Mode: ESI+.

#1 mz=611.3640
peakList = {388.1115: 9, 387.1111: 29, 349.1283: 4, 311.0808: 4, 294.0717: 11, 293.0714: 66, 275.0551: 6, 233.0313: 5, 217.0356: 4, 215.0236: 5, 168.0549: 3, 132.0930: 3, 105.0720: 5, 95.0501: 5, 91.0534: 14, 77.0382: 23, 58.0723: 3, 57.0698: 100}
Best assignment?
C40H52O3P+; most likely C40H51O3P as [M+H]+. No structure assigned. Estimated probability 0.97. RT = 194 s.
Structure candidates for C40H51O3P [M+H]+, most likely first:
- CC(C)(C)c1ccc(OP(=O)(Oc2ccc(C(C)(C)C)cc2C(C)(C)C)c2ccc(-c3ccccc3)cc2)c(C(C)(C)C)c1, p=0.07
- CC(C)(C)c1ccc(OP(Oc2ccccc2-c2ccccc2)Oc2ccc(C(C)(C)C)cc2C(C)(C)C)c(C(C)(C)C)c1 (in silico), p=0.05
- CC(C)(C)c1ccc(OP(Oc2ccc(-c3ccccc3)cc2)Oc2ccc(C(C)(C)C)cc2C(C)(C)C)c(C(C)(C)C)c1 (in silico), p=0.03
- something else, p=0.85
Peaks:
- 387.1111 C24H20O3P+
- 311.0808 C18H16O3P+
- 91.0534 C7H7+
- 77.0382 C6H5+
- 57.0698 C4H9+

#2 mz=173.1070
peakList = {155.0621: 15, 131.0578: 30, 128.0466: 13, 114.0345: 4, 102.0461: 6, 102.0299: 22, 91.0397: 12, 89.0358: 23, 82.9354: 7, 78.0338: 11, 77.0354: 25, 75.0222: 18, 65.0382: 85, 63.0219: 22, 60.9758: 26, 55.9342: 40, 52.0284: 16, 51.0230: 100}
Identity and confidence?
Composition C11H13N2+; not identified further. Estimated probability 0.91. RT = 53 s.
Peaks:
- 78.0338 C5H4N+ loss of C6H9N
- 65.0382 C5H5+
- 63.0219 C5H3+
- 51.0230 C4H3+

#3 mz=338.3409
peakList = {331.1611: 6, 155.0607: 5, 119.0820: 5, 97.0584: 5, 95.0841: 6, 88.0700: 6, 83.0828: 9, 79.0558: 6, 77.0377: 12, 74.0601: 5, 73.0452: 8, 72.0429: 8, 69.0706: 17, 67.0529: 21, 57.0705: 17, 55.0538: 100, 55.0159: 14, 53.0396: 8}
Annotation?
Composition C22H44NO+; not identified further. Class: Fatty Acyls. Estimated probability 0.99. RT = 211 s.
Peaks:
- 95.0841 C7H11+
- 77.0377 C6H5+
- 74.0601 C3H8NO+
- 72.0429 C3H6NO+
- 69.0706 C5H9+
- 67.0529 C5H7+
- 57.0705 C4H9+
- 55.0538 C4H7+
- 53.0396 C4H5+

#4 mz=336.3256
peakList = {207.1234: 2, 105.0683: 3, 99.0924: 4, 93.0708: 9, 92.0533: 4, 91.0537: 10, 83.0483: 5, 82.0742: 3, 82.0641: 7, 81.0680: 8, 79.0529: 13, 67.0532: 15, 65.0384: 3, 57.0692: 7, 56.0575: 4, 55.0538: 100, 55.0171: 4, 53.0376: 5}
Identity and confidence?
Composition C22H42NO+; not identified further. Estimated probability 0.94. RT = 168 s.
Peaks:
- 93.0708 C7H9+
- 91.0537 C7H7+
- 83.0483 C5H7O+
- 82.0641 C5H8N+
- 81.0680 C6H9+
- 79.0529 C6H7+
- 67.0532 C5H7+
- 57.0692 C4H9+
- 55.0538 C4H7+
- 53.0376 C4H5+

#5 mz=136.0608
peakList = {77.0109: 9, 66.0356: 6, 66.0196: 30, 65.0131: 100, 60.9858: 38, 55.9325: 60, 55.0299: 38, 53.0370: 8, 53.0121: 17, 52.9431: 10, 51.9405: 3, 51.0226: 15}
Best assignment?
Composition C5H6N5+; not identified further. Estimated probability 1.00. RT = 28 s.
Peaks:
- 65.0131 C3HN2+ loss of C2H5N3
- 55.0299 C2H3N2+ loss of C3H3N3
- 53.0121 C2HN2+ loss of C3H5N3

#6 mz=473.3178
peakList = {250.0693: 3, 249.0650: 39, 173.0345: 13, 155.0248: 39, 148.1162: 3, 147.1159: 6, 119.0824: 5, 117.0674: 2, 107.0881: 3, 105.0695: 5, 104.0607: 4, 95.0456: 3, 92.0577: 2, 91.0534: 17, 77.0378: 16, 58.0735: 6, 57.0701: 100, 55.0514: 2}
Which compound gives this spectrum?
Composition C29H46O3P+; not identified further. Class: Benzene and substituted derivatives. Estimated probability 0.98. RT = 185 s.
Peaks:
- 249.0650 C13H14O3P+
- 173.0345 C7H10O3P+
- 147.1159 C11H15+
- 105.0695 C8H9+
- 91.0534 C7H7+
- 77.0378 C6H5+
- 57.0701 C4H9+

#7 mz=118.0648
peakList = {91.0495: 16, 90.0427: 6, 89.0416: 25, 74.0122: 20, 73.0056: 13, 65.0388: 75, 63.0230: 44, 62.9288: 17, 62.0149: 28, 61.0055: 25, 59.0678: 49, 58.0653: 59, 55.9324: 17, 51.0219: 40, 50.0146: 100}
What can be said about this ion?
Composition C8H8N+; not identified further. Estimated probability 0.99. RT = 85 s.
Peaks:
- 65.0388 C5H5+ loss of C3H3N
- 63.0230 C5H3+ loss of C3H5N
- 51.0219 C4H3+ loss of C4H5N

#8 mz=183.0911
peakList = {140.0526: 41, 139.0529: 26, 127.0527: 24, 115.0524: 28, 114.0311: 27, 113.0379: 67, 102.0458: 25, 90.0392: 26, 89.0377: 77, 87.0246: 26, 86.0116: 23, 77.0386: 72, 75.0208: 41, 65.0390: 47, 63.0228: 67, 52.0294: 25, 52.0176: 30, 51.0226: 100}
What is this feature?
C12H11N2+; most likely C12H10N2 as [M+H]+. No structure assigned. Estimated probability 0.96. RT = 100 s.
Structure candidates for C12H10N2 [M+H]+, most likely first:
- 5,10-dihydrophenazine, c1ccc2c(c1)Nc1ccccc1N2, p=0.07
- 9H-carbazol-3-amine, Nc1ccc2[nH]c3ccccc3c2c1, p=0.05
- something else, p=0.88
Peaks:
- 139.0529 C11H7+ loss of CH4N2
- 127.0527 C10H7+ loss of C2H4N2
- 115.0524 C9H7+ loss of C3H4N2
- 113.0379 C9H5+ loss of C3H6N2
- 89.0377 C7H5+ loss of C5H6N2
- 77.0386 C6H5+
- 65.0390 C5H5+
- 63.0228 C5H3+
- 52.0176 C3H2N+
- 51.0226 C4H3+

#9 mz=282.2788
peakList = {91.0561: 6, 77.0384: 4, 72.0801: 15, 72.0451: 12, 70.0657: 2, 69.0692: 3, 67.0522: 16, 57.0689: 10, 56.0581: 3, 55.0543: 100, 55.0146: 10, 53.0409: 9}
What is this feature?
C18H36NO+; most likely C18H35NO as [M+H]+. No structure assigned. Estimated probability 0.90. RT = 176 s.
Peaks:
- 77.0384 C6H5+
- 72.0801 C4H10N+
- 72.0451 C3H6NO+
- 57.0689 C4H9+
- 55.0543 C4H7+

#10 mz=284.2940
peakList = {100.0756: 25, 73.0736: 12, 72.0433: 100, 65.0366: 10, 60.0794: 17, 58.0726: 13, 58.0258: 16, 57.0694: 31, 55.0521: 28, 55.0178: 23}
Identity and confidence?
C18H38NO+; most likely C18H37NO as [M+H]+. No structure assigned. Class: Fatty Acyls. Estimated probability 0.95. RT = 187 s.
Peaks:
- 100.0756 C5H10NO+
- 72.0433 C3H6NO+
- 60.0794 C3H10N+
- 57.0694 C4H9+
- 55.0178 C3H3O+

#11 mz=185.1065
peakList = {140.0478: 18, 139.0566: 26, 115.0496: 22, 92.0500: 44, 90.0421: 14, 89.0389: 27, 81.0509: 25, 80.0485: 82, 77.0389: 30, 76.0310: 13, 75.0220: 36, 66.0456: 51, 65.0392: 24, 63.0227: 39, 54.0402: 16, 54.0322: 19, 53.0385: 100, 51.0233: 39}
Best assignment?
C12H13N2+; most likely C12H12N2 as [M+H]+. No structure assigned. Estimated probability 0.97. RT = 107 s.
Peaks:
- 140.0478 C10H6N+ loss of C2H7N
- 92.0500 C6H6N+ loss of C6H7N
- 89.0389 C7H5+ loss of C5H8N2
- 80.0485 C5H6N+
- 77.0389 C6H5+
- 65.0392 C5H5+
- 63.0227 C5H3+
- 54.0322 C3H4N+
- 53.0385 C4H5+
- 51.0233 C4H3+

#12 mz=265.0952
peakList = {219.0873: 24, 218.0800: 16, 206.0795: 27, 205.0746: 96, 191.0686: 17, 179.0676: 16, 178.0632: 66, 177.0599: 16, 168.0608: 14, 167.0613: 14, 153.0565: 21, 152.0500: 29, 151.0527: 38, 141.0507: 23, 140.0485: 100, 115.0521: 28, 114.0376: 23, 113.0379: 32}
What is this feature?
C16H13N2O2+; most likely C16H12N2O2 as [M+H]+. No structure assigned. Estimated probability 0.97. RT = 75 s.
Structure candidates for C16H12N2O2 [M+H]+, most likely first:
- Perlolyrine, OCc1ccc(-c2nccc3c2[nH]c2ccccc23)o1, p=0.22
- 2-(1H-indolizino[8,7-b]indol-2-yl)acetic acid, O=C(O)CC1=Cn2ccc3c4ccccc4nc-3c2C1, p=0.07
- [2-(9H-pyrido[3,4-b]indol-1-yl)furan-3-yl]methanol, OCc1ccoc1-c1nccc2c1[nH]c1ccccc12, p=0.03
- something else, p=0.68
Peaks:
- 205.0746 C14H9N2+ loss of C2H4O2
- 178.0632 C13H8N+ loss of C3H5NO2
- 167.0613 C11H7N2+ loss of C5H6O2
- 152.0500 C11H6N+
- 151.0527 C12H7+
- 140.0485 C10H6N+
- 113.0379 C9H5+

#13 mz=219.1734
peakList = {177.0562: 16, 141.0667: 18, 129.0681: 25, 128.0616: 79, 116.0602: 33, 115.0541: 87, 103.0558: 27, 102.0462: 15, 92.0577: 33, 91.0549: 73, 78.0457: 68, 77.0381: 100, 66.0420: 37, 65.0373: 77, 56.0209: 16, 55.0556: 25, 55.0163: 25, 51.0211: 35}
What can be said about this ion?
Composition C15H23O+; not identified further. Estimated probability 0.99. RT = 104 s.
Peaks:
- 115.0541 C9H7+
- 91.0549 C7H7+
- 77.0381 C6H5+
- 65.0373 C5H5+
- 55.0556 C4H7+
- 55.0163 C3H3O+

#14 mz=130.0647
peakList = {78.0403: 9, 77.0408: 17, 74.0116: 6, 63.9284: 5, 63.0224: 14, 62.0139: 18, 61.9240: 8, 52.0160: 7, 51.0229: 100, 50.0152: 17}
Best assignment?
Formula C9H7N, ion [M+H]+. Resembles Quinoline (c1ccc2ncccc2c1) but not peak for peak; possibly an isomer. RT = 71 s.
Peaks:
- 63.0224 C5H3+ loss of C4H5N
- 51.0229 C4H3+ loss of C5H5N

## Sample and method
Organism: Antarctic bacteria
Mass spectrometer: Agilent QTOF
Study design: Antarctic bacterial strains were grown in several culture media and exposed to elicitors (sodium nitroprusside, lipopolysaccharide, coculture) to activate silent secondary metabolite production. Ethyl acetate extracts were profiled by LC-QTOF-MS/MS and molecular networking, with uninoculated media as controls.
Treatment: sodium nitroprusside (SNP)
Medium: ISP4
Study: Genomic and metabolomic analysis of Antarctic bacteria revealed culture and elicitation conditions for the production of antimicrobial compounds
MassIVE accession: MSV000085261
